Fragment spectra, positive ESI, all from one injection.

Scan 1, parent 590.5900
DOMINANT (> 50 %): [236.2376 [C16H30N+]]
MAJOR (15–50 %): [237.2410 250.2532 [C17H32N+]]
MINOR (4–15 %): [67.0546 [C5H7+] 81.0702 [C6H9+] 82.0654 [C5H8N+] 95.0858 [C7H11+] 224.2376 [C15H30N+] 251.2570 252.2691 [C17H34N+] 254.2481 [C16H32NO+] 264.2691 [C18H34N+]]
TRACE (≤ 4 %): [56.0500 69.0703 83.0857 93.0702 107.0857 121.1017 238.2533 366.2681 572.5776 590.5883 [C39H76NO2+ precursor]]
Assignment: Lipid Cer 39:1;O2 (C39H77NO3, [M+H-H2O]+); chains and positions are not fixed. RT 7.5 min.

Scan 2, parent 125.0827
DOMINANT (> 50 %): [125.0827 [C5H9N4+ precursor]]
MINOR (4–15 %): [83.0606 [C4H7N2+ loss of CH2N2] 84.0558 [C3H6N3+ loss of C2H3N] 85.0762 [C4H9N2+ loss of CN2] 107.0607]
TRACE (≤ 4 %): [59.0609 [C2H7N2+ loss of C3H2N2] 84.0446 84.0810]
Assignment: Composition C5H9N4+; not identified further. RT 7.7 min.

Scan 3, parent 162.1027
DOMINANT (> 50 %): [162.1029 [C9H12N3+ precursor]]
MINOR (4–15 %): [121.0765 [C7H9N2+ loss of C2H3N] 122.0718 [C6H8N3+ loss of C3H4] 123.0921 [C7H11N2+ loss of C2HN] 147.0923]
TRACE (≤ 4 %): [80.9481 94.0654 [C6H8N+ loss of C3H4N2] 95.0606 [C5H7N2+ loss of C4H5N] 120.0813 [C8H10N+ loss of CH2N2] 122.0843 [C7H10N2+•] 122.0969 [C8H12N+ loss of CN2] 123.0446 123.0796 [C6H9N3+•] 124.0763 135.0923 [C8H11N2+ loss of HCN] 136.0877 [C7H10N3+ loss of C2H2] 140.0824 140.9730 145.0765 [C9H9N2+ loss of NH3] 146.0718 [C8H8N3+ loss of CH4] 146.0970 147.0797 [C8H9N3+•]]
Assignment: Ion formula probably C9H12N3+. RT 7.7 min.

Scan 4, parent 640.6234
DOMINANT (> 50 %): [60.0449 [C2H6NO+] 264.2690 [C18H34N+] 282.2795 [C18H36NO+] 578.5880 [C38H76NO2+ loss of C2H6O2]]
MAJOR (15–50 %): [57.0704 [C4H9+] 67.0547 [C5H7+] 69.0703 [C5H9+] 71.0859 [C5H11+] 81.0701 [C6H9+] 83.0857 [C6H11+] 90.0374 95.0857 [C7H11+] 97.1013 [C7H13+] 109.1015 [C8H13+] 265.2724 266.2856 [C18H36N+] 284.2957 [C18H38NO+] 300.2902 [C18H38NO2+] 312.2726 348.2936 622.6130 [C40H80NO3+ loss of H2O] 623.6182]
Assignment: Likely formula C40H81NO4 ([M+H]+, ion C40H82NO4+). RT 7.4 min.

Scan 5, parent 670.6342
DOMINANT (> 50 %): [60.0449 [C2H6NO+] 264.2690 [C18H34N+] 282.2795 [C18H36NO+]]
MAJOR (15–50 %): [283.2829 300.2900 [C18H38NO2+] 652.6232 [C41H82NO4+ loss of H2O]]
MINOR (4–15 %): [57.0704 [C4H9+] 67.0546 [C5H7+] 69.0703 [C5H9+] 71.0859 [C5H11+] 81.0701 [C6H9+] 83.0857 [C6H11+] 86.0602 [C4H8NO+] 95.0856 [C7H11+] 97.1014 [C7H13+] 109.1015 [C8H13+] 252.2689 [C17H34N+] 265.2531 [C18H33O+] 265.2722 270.2796 [C17H36NO+] 301.2935 653.6281]
Assignment: Composition C41H84NO5+; not identified further. RT 7.4 min.

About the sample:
Mass spectrometer: Q-Exactive
Sample metadata: run type: blank
Title: assorted dataset
Repository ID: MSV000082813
